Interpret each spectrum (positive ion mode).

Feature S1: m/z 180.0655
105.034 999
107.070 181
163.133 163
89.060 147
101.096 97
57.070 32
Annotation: Composition C9H10NO3+; not identified further. Likely class: Benzene and substituted derivatives. Confidence 1.00. RT = 764 s.
Peak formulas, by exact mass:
  m/z 105.034 C7H5O+ (loss of C2H5NO2)

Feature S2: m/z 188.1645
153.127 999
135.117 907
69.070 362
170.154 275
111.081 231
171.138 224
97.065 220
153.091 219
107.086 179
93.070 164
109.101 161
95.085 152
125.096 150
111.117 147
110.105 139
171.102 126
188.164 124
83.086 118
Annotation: Composition C10H22NO2+; not identified further. Confidence 1.00. RT = 767 s.
Peak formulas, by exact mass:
  m/z 69.070 C5H9+ (loss of C5H13NO2)
  m/z 83.086 C6H11+ (loss of C4H11NO2)
  m/z 93.070 C7H9+ (loss of C3H13NO2)
  m/z 95.085 C7H11+ (loss of C3H11NO2)
  m/z 97.065 C6H9O+ (loss of C4H13NO)
  m/z 107.086 C8H11+ (loss of C2H11NO2)
  m/z 109.101 C8H13+ (loss of C2H9NO2)
  m/z 111.081 C7H11O+ (loss of C3H11NO)
  m/z 111.117 C8H15+ (loss of C2H7NO2)
  m/z 125.096 C8H13O+ (loss of C2H9NO)
  m/z 135.117 C10H15+ (loss of 2 H2O + NH3)
  m/z 153.127 C10H17O+ (loss of H2O + NH3)
  m/z 170.154 C10H20NO+ (loss of H2O)
  m/z 171.138 C10H19O2+ (loss of NH3)
  m/z 188.164 C10H22NO2+ precursor

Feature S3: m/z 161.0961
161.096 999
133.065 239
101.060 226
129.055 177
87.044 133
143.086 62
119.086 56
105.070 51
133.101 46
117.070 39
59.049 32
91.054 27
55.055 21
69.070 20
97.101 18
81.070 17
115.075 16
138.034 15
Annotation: Composition C11H13O+; not identified further. Confidence 0.94. RT = 768 s.
Peak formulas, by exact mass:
  m/z 55.055 C4H7+ (loss of C7H6O)
  m/z 59.049 C3H7O+ (loss of C8H6)
  m/z 69.070 C5H9+ (loss of C6H4O)
  m/z 81.070 C6H9+ (loss of C5H4O)
  m/z 91.054 C7H7+ (loss of C4H6O)
  m/z 105.070 C8H9+ (loss of C3H4O)
  m/z 117.070 C9H9+ (loss of C2H4O)
  m/z 119.086 C9H11+ (loss of C2H2O)
  m/z 133.065 C9H9O+ (loss of C2H4)
  m/z 133.101 C10H13+ (loss of CO)
  m/z 143.086 C11H11+ (loss of H2O)
  m/z 161.096 C11H13O+ precursor

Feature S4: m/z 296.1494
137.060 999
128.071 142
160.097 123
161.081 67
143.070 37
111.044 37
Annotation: Composition C15H22NO5+; not identified further. Likely class: Phenols. Confidence 1.00. RT = 777 s.
Peak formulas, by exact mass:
  m/z 128.071 C6H10NO2+ (loss of C9H12O3)
  m/z 137.060 C8H9O2+ (loss of C7H13NO3)
  m/z 160.097 C7H14NO3+ (loss of C8H8O2)
  m/z 161.081 C7H13O4+ (loss of C8H9NO)

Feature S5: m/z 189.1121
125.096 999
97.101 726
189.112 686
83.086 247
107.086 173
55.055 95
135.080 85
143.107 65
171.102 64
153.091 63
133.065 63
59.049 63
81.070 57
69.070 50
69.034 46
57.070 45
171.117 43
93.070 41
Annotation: C9H17O4+; most likely C9H16O4 as [M+H]+. No structure assigned. Likely class: Fatty Acyls. Confidence 0.96. RT = 787 s.
Possible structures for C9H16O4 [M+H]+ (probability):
  Azelaic acid, O=C(O)CCCCCCCC(=O)O: 25%
  3-ethylheptanedioic acid, CCC(CCCC(=O)O)CC(=O)O: 3%
  3,4-dimethylheptanedioic acid, CC(CCC(=O)O)C(C)CC(=O)O: 3%
  not listed: 69%
Peak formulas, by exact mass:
  m/z 55.055 C4H7+ (loss of C5H10O4)
  m/z 57.070 C4H9+ (loss of C5H8O4)
  m/z 59.049 C3H7O+ (loss of C6H10O3)
  m/z 69.034 C4H5O+ (loss of C5H12O3)
  m/z 69.070 C5H9+ (loss of C4H8O4)
  m/z 81.070 C6H9+ (loss of C3H8O4)
  m/z 83.086 C6H11+ (loss of C3H6O4)
  m/z 93.070 C7H9+ (loss of C2H8O4)
  m/z 97.101 C7H13+ (loss of C2H4O4)
  m/z 107.086 C8H11+ (loss of CH6O4)
  m/z 125.096 C8H13O+ (loss of CH2O2 + H2O)
  m/z 135.080 C9H11O+ (loss of 3 H2O)
  m/z 143.107 C8H15O2+ (loss of CH2O2)
  m/z 153.091 C9H13O2+ (loss of 2 H2O)
  m/z 171.102 C9H15O3+ (loss of H2O)
  m/z 189.112 C9H17O4+ precursor

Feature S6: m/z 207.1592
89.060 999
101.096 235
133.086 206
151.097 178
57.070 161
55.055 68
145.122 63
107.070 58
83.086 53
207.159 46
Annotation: Composition C10H23O4+; not identified further. Likely class: Organooxygen compounds. Confidence 1.00. RT = 792 s.
Peak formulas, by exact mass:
  m/z 55.055 C4H7+ (loss of C6H16O4)
  m/z 57.070 C4H9+ (loss of C6H14O4)
  m/z 83.086 C6H11+ (loss of C4H12O4)
  m/z 89.060 C4H9O2+ (loss of C6H14O2)
  m/z 101.096 C6H13O+ (loss of C4H10O3)
  m/z 107.070 C4H11O3+ (loss of C6H12O)
  m/z 133.086 C6H13O3+ (loss of C4H10O)
  m/z 145.122 C8H17O2+ (loss of C2H6O2)
  m/z 151.097 C6H15O4+ (loss of C4H8)
  m/z 207.159 C10H23O4+ precursor

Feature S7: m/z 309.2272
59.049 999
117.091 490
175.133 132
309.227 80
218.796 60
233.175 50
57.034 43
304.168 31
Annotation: C15H33O6+; most likely C15H32O6 as [M+H]+. No structure assigned. Likely class: Organooxygen compounds. Confidence 0.96. RT = 794 s.
Possible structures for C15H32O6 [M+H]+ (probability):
  PPG (5), CC(O)COC(C)COC(C)COC(C)COC(C)CO: 28%
  CC(O)COCC(C)OC(C)COCC(C)OC(C)CO: 8%
  CC(O)COC(C)COCC(C)OCC(C)OCC(C)O: 4%
  OCCCOCCCOCCCOCCCOCCCO: 3%
  not listed: 57%
Peak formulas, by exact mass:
  m/z 57.034 C3H5O+
  m/z 59.049 C3H7O+
  m/z 117.091 C6H13O2+ (loss of C9H20O4)
  m/z 175.133 C9H19O3+ (loss of C6H14O3)
  m/z 233.175 C12H25O4+ (loss of C3H8O2)
  m/z 309.227 C15H33O6+ precursor

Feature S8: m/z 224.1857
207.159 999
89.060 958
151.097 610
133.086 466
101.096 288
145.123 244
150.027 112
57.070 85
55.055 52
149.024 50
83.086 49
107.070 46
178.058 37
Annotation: Triethylene glycol monobutyl ether, CCCCOCCOCCOCCO; C10H22O4, [M+NH4]+. No standard was run. Likely class: Organooxygen compounds. Confidence 0.98. RT = 794 s.
Possible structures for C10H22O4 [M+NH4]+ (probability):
  Triethylene glycol monobutyl ether, CCCCOCCOCCOCCO: 98%
  not listed: 2%
Peak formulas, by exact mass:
  m/z 55.055 C4H7+ (loss of C6H19NO4)
  m/z 57.070 C4H9+ (loss of C6H17NO4)
  m/z 83.086 C6H11+ (loss of C4H15NO4)
  m/z 89.060 C4H9O2+ (loss of C6H17NO2)
  m/z 101.096 C6H13O+ (loss of C4H13NO3)
  m/z 107.070 C4H11O3+ (loss of C6H15NO)
  m/z 145.123 C8H17O2+ (loss of C2H9NO2)
  m/z 151.097 C6H15O4+ (loss of C4H11N)
  m/z 207.159 C10H23O4+ (loss of NH3)

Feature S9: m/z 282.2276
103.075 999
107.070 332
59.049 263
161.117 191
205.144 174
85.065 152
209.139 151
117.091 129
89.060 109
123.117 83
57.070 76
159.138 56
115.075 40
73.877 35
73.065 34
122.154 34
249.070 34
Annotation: C13H32NO5+; most likely C13H28O5 as [M+NH4]+. No structure assigned. Likely class: Organooxygen compounds. Confidence 0.96. RT = 801 s.
Peak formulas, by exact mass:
  m/z 57.070 C4H9+
  m/z 59.049 C3H7O+
  m/z 85.065 C5H9O+ (loss of C8H23NO4)
  m/z 89.060 C4H9O2+ (loss of C9H23NO3)
  m/z 103.075 C5H11O2+ (loss of C8H21NO3)
  m/z 107.070 C4H11O3+ (loss of C9H21NO2)
  m/z 115.075 C6H11O2+ (loss of C7H21NO3)
  m/z 117.091 C6H13O2+ (loss of C7H19NO3)
  m/z 123.117 C9H15+ (loss of C4H17NO5)
  m/z 205.144 C10H21O4+ (loss of C3H11NO)
  m/z 209.139 C9H21O5+ (loss of C4H11N)

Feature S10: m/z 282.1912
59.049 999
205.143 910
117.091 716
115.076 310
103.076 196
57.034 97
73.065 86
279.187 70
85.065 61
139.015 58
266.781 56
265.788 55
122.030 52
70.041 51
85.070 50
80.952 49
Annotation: C12H28NO6+; most likely C12H24O6 as [M+NH4]+. No structure assigned. Confidence 0.98. RT = 803 s.
Peak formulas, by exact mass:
  m/z 57.034 C3H5O+
  m/z 59.049 C3H7O+
  m/z 73.065 C4H9O+
  m/z 85.065 C5H9O+ (loss of C7H19NO5)
  m/z 103.076 C5H11O2+ (loss of C7H17NO4)
  m/z 115.076 C6H11O2+ (loss of C6H17NO4)
  m/z 117.091 C6H13O2+ (loss of C6H15NO4)
  m/z 205.143 C10H21O4+ (loss of C2H7NO2)

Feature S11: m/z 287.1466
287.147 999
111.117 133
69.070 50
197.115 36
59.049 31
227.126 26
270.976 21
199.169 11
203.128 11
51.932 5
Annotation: C12H24NaO6+; most likely C12H24O6 as [M+Na]+. No structure assigned. This ion alone may not settle the call. Confidence 0.91. RT = 803 s.
Peak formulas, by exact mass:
  m/z 59.049 C3H7O+
  m/z 69.070 C5H9+
  m/z 111.117 C8H15+ (loss of C4H9NaO6)
  m/z 197.115 C9H18NaO3+ (loss of C3H6O3)
  m/z 203.128 C10H19O4+ (loss of C2H5NaO2)
  m/z 227.126 C10H20NaO4+ (loss of C2H4O2)
  m/z 287.147 C12H24NaO6+ precursor

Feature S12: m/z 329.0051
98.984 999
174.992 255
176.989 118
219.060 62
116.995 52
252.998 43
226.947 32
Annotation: Not annotated. RT = 806 s

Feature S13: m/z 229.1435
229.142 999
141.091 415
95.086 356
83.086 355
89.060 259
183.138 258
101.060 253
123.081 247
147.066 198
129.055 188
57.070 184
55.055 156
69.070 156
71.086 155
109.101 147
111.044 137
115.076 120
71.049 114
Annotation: C12H21O4+; most likely C12H20O4 as [M+H]+. No structure assigned. Confidence 0.84. RT = 809 s.
Peak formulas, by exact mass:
  m/z 55.055 C4H7+ (loss of C8H14O4)
  m/z 57.070 C4H9+ (loss of C8H12O4)
  m/z 69.070 C5H9+ (loss of C7H12O4)
  m/z 71.049 C4H7O+ (loss of C8H14O3)
  m/z 71.086 C5H11+ (loss of C7H10O4)
  m/z 83.086 C6H11+ (loss of C6H10O4)
  m/z 89.060 C4H9O2+ (loss of C8H12O2)
  m/z 95.086 C7H11+ (loss of C5H10O4)
  m/z 101.060 C5H9O2+ (loss of C7H12O2)
  m/z 109.101 C8H13+ (loss of C4H8O4)
  m/z 111.044 C6H7O2+ (loss of C6H14O2)
  m/z 115.076 C6H11O2+ (loss of C6H10O2)
  m/z 123.081 C8H11O+ (loss of C4H10O3)
  m/z 129.055 C6H9O3+ (loss of C6H12O)
  m/z 141.091 C8H13O2+ (loss of C4H8O2)
  m/z 147.066 C6H11O4+ (loss of C6H10)
  m/z 183.138 C11H19O2+ (loss of CH2O2)
  m/z 229.142 C12H21O4+ precursor

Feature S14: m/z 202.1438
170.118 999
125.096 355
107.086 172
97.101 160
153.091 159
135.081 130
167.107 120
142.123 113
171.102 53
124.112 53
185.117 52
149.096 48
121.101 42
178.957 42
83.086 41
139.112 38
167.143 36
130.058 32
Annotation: C10H20NO3+; most likely C10H19NO3 as [M+H]+. No structure assigned. Likely class: Fatty Acyls. Confidence 0.96. RT = 809 s.
Possible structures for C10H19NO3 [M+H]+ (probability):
  methyl 9-amino-9-oxononanoate, COC(=O)CCCCCCCC(N)=O: 42%
  10-amino-10-oxodecanoic acid, NC(=O)CCCCCCCCC(=O)O: 3%
  8-amino-3,6-dimethyl-8-oxooctanoic acid, CC(CCC(C)CC(=O)O)CC(N)=O: 3%
  not listed: 52%
Peak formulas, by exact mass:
  m/z 83.086 C6H11+ (loss of C4H9NO3)
  m/z 97.101 C7H13+ (loss of C3H7NO3)
  m/z 107.086 C8H11+ (loss of C2H9NO3)
  m/z 121.101 C9H13+ (loss of CH7NO3)
  m/z 124.112 C8H14N+ (loss of C2H6O3)
  m/z 125.096 C8H13O+ (loss of C2H7NO2)
  m/z 135.081 C9H11O+ (loss of CH9NO2)
  m/z 142.123 C8H16NO+ (loss of C2H4O2)
  m/z 149.096 C10H13O+ (loss of 2 H2O + NH3)
  m/z 153.091 C9H13O2+ (loss of CH7NO)
  m/z 167.107 C10H15O2+ (loss of H2O + NH3)
  m/z 170.118 C9H16NO2+ (loss of CH4O)
  m/z 171.102 C9H15O3+ (loss of CH5N)
  m/z 185.117 C10H17O3+ (loss of NH3)

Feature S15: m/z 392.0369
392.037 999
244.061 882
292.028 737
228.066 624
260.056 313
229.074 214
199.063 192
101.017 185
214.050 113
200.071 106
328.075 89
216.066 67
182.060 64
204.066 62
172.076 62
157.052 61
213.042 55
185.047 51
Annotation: C16H14N3O5S2+; most likely C16H13N3O5S2 as [M+H]+. No structure assigned. Likely class: Benzene and substituted derivatives. Confidence 0.95. RT = 812 s.
Peak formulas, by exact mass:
  m/z 101.017 C3H5N2S+
  m/z 172.076 C11H10NO+
  m/z 204.066 C11H10NO3+ (loss of C5H4N2O2S2)
  m/z 216.066 C12H10NO3+ (loss of C4H4N2O2S2)
  m/z 228.066 C13H10NO3+ (loss of C3H4N2O2S2)
  m/z 229.074 C13H11NO3+•
  m/z 244.061 C13H10NO4+ (loss of C3H4N2OS2)
  m/z 292.028 C13H10NO5S+ (loss of C3H4N2S)
  m/z 328.075 C16H14N3O3S+ (loss of O2S)
  m/z 392.037 C16H14N3O5S2+ precursor

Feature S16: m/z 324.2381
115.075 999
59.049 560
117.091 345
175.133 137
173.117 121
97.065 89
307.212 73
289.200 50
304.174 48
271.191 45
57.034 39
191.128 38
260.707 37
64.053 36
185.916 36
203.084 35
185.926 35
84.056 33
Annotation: C15H34NO6+; most likely C15H30O6 as [M+NH4]+. No structure assigned. Confidence 0.97. RT = 813 s.
Peak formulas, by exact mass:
  m/z 59.049 C3H7O+
  m/z 97.065 C6H9O+
  m/z 115.075 C6H11O2+
  m/z 117.091 C6H13O2+
  m/z 173.117 C9H17O3+ (loss of C6H17NO3)
  m/z 175.133 C9H19O3+ (loss of C6H15NO3)
  m/z 271.191 C15H27O4+ (loss of 2 H2O + NH3)
  m/z 307.212 C15H31O6+ (loss of NH3)

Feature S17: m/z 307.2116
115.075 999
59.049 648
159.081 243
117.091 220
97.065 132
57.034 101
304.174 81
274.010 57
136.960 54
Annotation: C15H31O6+; most likely C15H30O6 as [M+H]+. No structure assigned. Likely class: Organooxygen compounds. Confidence 0.71. RT = 813 s.
Peak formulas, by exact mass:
  m/z 57.034 C3H5O+
  m/z 59.049 C3H7O+
  m/z 97.065 C6H9O+
  m/z 115.075 C6H11O2+ (loss of C9H20O4)
  m/z 117.091 C6H13O2+ (loss of C9H18O4)
  m/z 159.081 C11H11O+ (loss of C4H20O5)

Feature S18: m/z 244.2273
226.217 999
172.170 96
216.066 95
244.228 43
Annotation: C14H30NO2+; most likely C14H29NO2 as [M+H]+. No structure assigned. Confidence 0.90. RT = 814 s.
Peak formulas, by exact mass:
  m/z 172.170 C10H22NO+ (loss of C4H8O)
  m/z 226.217 C14H28NO+ (loss of H2O)
  m/z 244.228 C14H30NO2+ precursor

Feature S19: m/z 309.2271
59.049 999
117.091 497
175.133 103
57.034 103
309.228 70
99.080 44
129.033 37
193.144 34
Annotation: Composition C15H33O6+; not identified further. Likely class: Organooxygen compounds. Confidence 1.00. RT = 816 s.
Peak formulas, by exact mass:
  m/z 57.034 C3H5O+
  m/z 59.049 C3H7O+
  m/z 99.080 C6H11O+
  m/z 117.091 C6H13O2+ (loss of C9H20O4)
  m/z 175.133 C9H19O3+ (loss of C6H14O3)
  m/z 309.228 C15H33O6+ precursor

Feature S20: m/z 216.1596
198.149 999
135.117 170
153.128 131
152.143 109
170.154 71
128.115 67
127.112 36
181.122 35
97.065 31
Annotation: C11H22NO3+; most likely C11H21NO3 as [M+H]+. No structure assigned. Confidence 0.97. RT = 824 s.
Possible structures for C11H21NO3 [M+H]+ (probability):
  11-amino-11-oxoundecanoic acid, NC(=O)CCCCCCCCCC(=O)O (in silico): 19%
  11-amino-2-oxoundecanoic acid, NCCCCCCCCCC(=O)C(=O)O: 3%
  not listed: 78%
Peak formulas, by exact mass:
  m/z 135.117 C10H15+ (loss of CH7NO3)
  m/z 152.143 C10H18N+ (loss of CH2O2 + H2O)
  m/z 153.128 C10H17O+ (loss of CH5NO2)
  m/z 170.154 C10H20NO+ (loss of CH2O2)
  m/z 198.149 C11H20NO2+ (loss of H2O)

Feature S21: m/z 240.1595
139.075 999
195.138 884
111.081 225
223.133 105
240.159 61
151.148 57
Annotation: Composition C13H22NO3+; not identified further. Confidence 0.99. RT = 828 s.
Peak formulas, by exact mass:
  m/z 111.081 C7H11O+ (loss of C6H11NO2)
  m/z 139.075 C8H11O2+ (loss of C5H11NO)
  m/z 151.148 C11H19+ (loss of C2H3NO3)
  m/z 195.138 C12H19O2+ (loss of CH3NO)
  m/z 223.133 C13H19O3+ (loss of NH3)
  m/z 240.159 C13H22NO3+ precursor

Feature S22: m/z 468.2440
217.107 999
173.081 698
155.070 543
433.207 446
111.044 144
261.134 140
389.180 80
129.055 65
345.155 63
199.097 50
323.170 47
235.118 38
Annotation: C20H38NO11+; most likely C20H34O11 as [M+NH4]+. No structure assigned. Likely class: Carboxylic acids and derivatives. Confidence 0.96. RT = 834 s.
Possible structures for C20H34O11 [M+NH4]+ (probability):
  O=C(O)CCCCC(=O)OCCOCCOCCOCCOC(=O)CCCCC(=O)O: 7%
  O=C(CCCCC(=O)OCCOCCOC(=O)CCCCC(=O)OCCO)OCCO (in silico): 5%
  not listed: 88%
Peak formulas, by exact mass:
  m/z 111.044 C6H7O2+
  m/z 129.055 C6H9O3+
  m/z 155.070 C8H11O3+
  m/z 173.081 C8H13O4+
  m/z 199.097 C10H15O4+
  m/z 217.107 C10H17O5+
  m/z 261.134 C12H21O6+
  m/z 323.170 C14H27O8+ (loss of C6H11NO3)
  m/z 389.180 C18H29O9+ (loss of C2H9NO2)
  m/z 433.207 C20H33O10+ (loss of H2O + NH3)

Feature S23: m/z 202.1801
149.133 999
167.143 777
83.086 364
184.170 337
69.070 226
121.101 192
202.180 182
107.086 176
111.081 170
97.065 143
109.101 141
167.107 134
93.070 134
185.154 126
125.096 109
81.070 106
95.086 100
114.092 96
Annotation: Composition C11H24NO2+; not identified further. Confidence 1.00. RT = 834 s.
Peak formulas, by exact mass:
  m/z 69.070 C5H9+ (loss of C6H15NO2)
  m/z 81.070 C6H9+ (loss of C5H15NO2)
  m/z 83.086 C6H11+ (loss of C5H13NO2)
  m/z 93.070 C7H9+ (loss of C4H15NO2)
  m/z 95.086 C7H11+ (loss of C4H13NO2)
  m/z 97.065 C6H9O+ (loss of C5H15NO)
  m/z 107.086 C8H11+ (loss of C3H13NO2)
  m/z 109.101 C8H13+ (loss of C3H11NO2)
  m/z 111.081 C7H11O+ (loss of C4H13NO)
  m/z 114.092 C6H12NO+ (loss of C5H12O)
  m/z 121.101 C9H13+ (loss of C2H11NO2)
  m/z 125.096 C8H13O+ (loss of C3H11NO)
  m/z 149.133 C11H17+ (loss of 2 H2O + NH3)
  m/z 167.143 C11H19O+ (loss of H2O + NH3)
  m/z 184.170 C11H22NO+ (loss of H2O)
  m/z 185.154 C11H21O2+ (loss of NH3)
  m/z 202.180 C11H24NO2+ precursor

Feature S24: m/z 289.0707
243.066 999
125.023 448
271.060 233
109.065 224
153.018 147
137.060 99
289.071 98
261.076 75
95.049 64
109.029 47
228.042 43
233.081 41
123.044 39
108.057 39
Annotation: C15H13O6+; most likely C15H12O6 as [M+H]+. No structure assigned. Confidence 0.87. RT = 836 s.
Peak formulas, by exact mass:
  m/z 95.049 C6H7O+ (loss of C9H6O5)
  m/z 109.029 C6H5O2+ (loss of C9H8O4)
  m/z 109.065 C7H9O+ (loss of C8H4O5)
  m/z 125.023 C6H5O3+ (loss of C9H8O3)
  m/z 137.060 C8H9O2+ (loss of C7H4O4)
  m/z 153.018 C7H5O4+ (loss of C8H8O2)
  m/z 233.081 C13H13O4+ (loss of C2O2)
  m/z 243.066 C14H11O4+ (loss of CH2O2)
  m/z 261.076 C14H13O5+ (loss of CO)
  m/z 271.060 C15H11O5+ (loss of H2O)
  m/z 289.071 C15H13O6+ precursor

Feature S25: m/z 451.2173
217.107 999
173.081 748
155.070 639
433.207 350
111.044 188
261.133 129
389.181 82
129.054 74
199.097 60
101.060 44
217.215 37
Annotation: C20H35O11+; most likely C20H34O11 as [M+H]+. No structure assigned. Likely class: Carboxylic acids and derivatives. Confidence 0.98. RT = 838 s.
Possible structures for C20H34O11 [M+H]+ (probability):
  O=C(O)CCCCC(=O)OCCOCCOC(=O)CCCCC(=O)OCCOCCO (in silico): 8%
  O=C(CCCCC(=O)OCCOCCOC(=O)CCCCC(=O)OCCO)OCCO (in silico): 6%
  not listed: 86%
Peak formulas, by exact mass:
  m/z 101.060 C5H9O2+
  m/z 111.044 C6H7O2+
  m/z 129.054 C6H9O3+
  m/z 155.070 C8H11O3+
  m/z 173.081 C8H13O4+
  m/z 199.097 C10H15O4+
  m/z 217.107 C10H17O5+
  m/z 261.133 C12H21O6+ (loss of C8H14O5)
  m/z 389.181 C18H29O9+ (loss of C2H6O2)
  m/z 433.207 C20H33O10+ (loss of H2O)

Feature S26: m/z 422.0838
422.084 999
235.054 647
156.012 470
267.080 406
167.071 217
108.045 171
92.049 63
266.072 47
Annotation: C18H20N3O5S2+; most likely C18H19N3O5S2 as [M+H]+. No structure assigned. Likely class: Benzene and substituted derivatives. Confidence 0.77. RT = 838 s.
Peak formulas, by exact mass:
  m/z 92.049 C6H6N+
  m/z 108.045 C6H6NO+
  m/z 156.012 C6H6NO2S+
  m/z 167.071 C9H11O3+
  m/z 235.054 C11H11N2O2S+ (loss of C7H9NO3S)
  m/z 267.080 C12H15N2O3S+ (loss of C6H5NO2S)
  m/z 422.084 C18H20N3O5S2+ precursor

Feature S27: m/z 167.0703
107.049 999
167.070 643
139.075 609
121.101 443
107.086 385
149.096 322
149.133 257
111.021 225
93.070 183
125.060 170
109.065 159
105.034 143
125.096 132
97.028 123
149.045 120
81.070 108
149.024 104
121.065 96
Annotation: Composition C9H11O3+; not identified further. Confidence 1.00. RT = 842 s.
Peak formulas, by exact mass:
  m/z 81.070 C6H9+ (loss of C3H2O3)
  m/z 93.070 C7H9+ (loss of C2H2O3)
  m/z 97.028 C5H5O2+ (loss of C4H6O)
  m/z 105.034 C7H5O+ (loss of C2H6O2)
  m/z 107.049 C7H7O+ (loss of C2H4O2)
  m/z 109.065 C7H9O+ (loss of C2H2O2)
  m/z 121.065 C8H9O+ (loss of CH2O2)
  m/z 125.060 C7H9O2+ (loss of C2H2O)
  m/z 139.075 C8H11O2+ (loss of CO)
  m/z 167.070 C9H11O3+ precursor

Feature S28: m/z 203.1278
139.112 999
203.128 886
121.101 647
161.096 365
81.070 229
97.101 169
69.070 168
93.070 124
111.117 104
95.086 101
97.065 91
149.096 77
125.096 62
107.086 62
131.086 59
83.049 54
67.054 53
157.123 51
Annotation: Composition C10H19O4+; not identified further. Likely class: Fatty Acyls. Confidence 1.00. RT = 856 s.
Peak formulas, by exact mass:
  m/z 67.054 C5H7+ (loss of C5H12O4)
  m/z 69.070 C5H9+ (loss of C5H10O4)
  m/z 81.070 C6H9+ (loss of C4H10O4)
  m/z 83.049 C5H7O+ (loss of C5H12O3)
  m/z 93.070 C7H9+ (loss of C3H10O4)
  m/z 95.086 C7H11+ (loss of C3H8O4)
  m/z 97.065 C6H9O+ (loss of C4H10O3)
  m/z 97.101 C7H13+ (loss of C3H6O4)
  m/z 107.086 C8H11+ (loss of C2H8O4)
  m/z 111.117 C8H15+ (loss of C2H4O4)
  m/z 121.101 C9H13+ (loss of CH6O4)
  m/z 125.096 C8H13O+ (loss of C2H6O3)
  m/z 131.086 C10H11+ (loss of H8O4)
  m/z 139.112 C9H15O+ (loss of CH2O2 + H2O)
  m/z 149.096 C10H13O+ (loss of 3 H2O)
  m/z 157.123 C9H17O2+ (loss of CH2O2)
  m/z 203.128 C10H19O4+ precursor

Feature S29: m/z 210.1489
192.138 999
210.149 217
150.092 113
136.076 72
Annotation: C12H20NO2+; most likely C12H19NO2 as [M+H]+. No structure assigned. Confidence 0.93. RT = 857 s.
Peak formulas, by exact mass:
  m/z 136.076 C8H10NO+ (loss of C4H10O)
  m/z 150.092 C9H12NO+ (loss of C3H8O)
  m/z 192.138 C12H18NO+ (loss of H2O)
  m/z 210.149 C12H20NO2+ precursor

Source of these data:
Instrument: Q Exactive HF
Study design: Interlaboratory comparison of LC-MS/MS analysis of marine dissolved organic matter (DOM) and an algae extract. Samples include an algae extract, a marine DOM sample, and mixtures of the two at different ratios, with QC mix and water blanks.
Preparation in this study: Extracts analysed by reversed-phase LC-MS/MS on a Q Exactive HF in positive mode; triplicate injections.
Method: positive mode LC-MS/MS, Q Exactive HF
Run type: pooled QC
Dataset: DOM Interlab-LCMS 2021 - Lab24
